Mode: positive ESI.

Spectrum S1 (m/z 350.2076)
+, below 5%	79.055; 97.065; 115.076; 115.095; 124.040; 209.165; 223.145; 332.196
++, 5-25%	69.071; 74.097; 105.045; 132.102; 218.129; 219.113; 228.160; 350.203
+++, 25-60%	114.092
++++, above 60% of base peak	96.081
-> C18H28N3O4+; most likely C18H27N3O4 as [M+H]+. No structure assigned. Class: Pyridines and derivatives. Confidence 1.00. Eluted at 290 s.
Assigned peaks: 228.160 C12H22NO3+; 219.113 C12H15N2O2+; 218.129 C12H16N3O+; 132.102 C6H14NO2+; 115.076 C6H11O2+; 114.092 C6H12NO+; 105.045 C6H5N2+; 96.081 C6H10N+; 74.097 C4H12N+; 69.071 C5H9+
Chance of each structure for C18H27N3O4 [M+H]+: O=C(O)CCCCCNC(=O)CCCCCNC(=O)c1ccccn1 (in silico) (21%); not listed (79%)

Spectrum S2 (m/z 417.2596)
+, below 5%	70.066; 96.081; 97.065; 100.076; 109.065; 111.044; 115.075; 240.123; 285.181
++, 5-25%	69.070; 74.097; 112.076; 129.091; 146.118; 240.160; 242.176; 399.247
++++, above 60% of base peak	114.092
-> C20H37N2O7+; most likely C20H36N2O7 as [M+H]+. No structure assigned. Confidence 0.82. Eluted at 292 s.
Assigned peaks: 242.176 C13H24NO3+; 240.160 C13H22NO3+; 240.123 C12H18NO4+; 146.118 C7H16NO2+; 129.091 C7H13O2+; 114.092 C6H12NO+; 112.076 C6H10NO+; 96.081 C6H10N+; 74.097 C4H12N+; 69.070 C5H9+

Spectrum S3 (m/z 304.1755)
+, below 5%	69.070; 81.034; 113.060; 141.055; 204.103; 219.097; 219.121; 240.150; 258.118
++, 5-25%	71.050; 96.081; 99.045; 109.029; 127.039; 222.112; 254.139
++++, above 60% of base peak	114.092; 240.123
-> C14H26NO6+; most likely C14H25NO6 as [M+H]+. No structure assigned. Class: Fatty Acyls. Confidence 0.78. Eluted at 285 s.
Assigned peaks: 254.139 C13H20NO4+ loss of CH6O2; 240.123 C12H18NO4+ loss of C2H8O2; 141.055 C7H9O3+; 127.039 C6H7O3+; 114.092 C6H12NO+; 113.060 C6H9O2+; 109.029 C6H5O2+; 99.045 C5H7O2+; 96.081 C6H10N+; 71.050 C4H7O+

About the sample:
Source given for the study: environmental samples
Instrument: Q Exactive HF
Preparation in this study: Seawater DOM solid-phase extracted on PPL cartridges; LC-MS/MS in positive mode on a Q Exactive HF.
Material: seawater dissolved organic matter
Method: LC-MS/MS positive mode, Q Exactive HF
Setting: incubation experiment E1
Extract: PPL solid-phase extraction
Title: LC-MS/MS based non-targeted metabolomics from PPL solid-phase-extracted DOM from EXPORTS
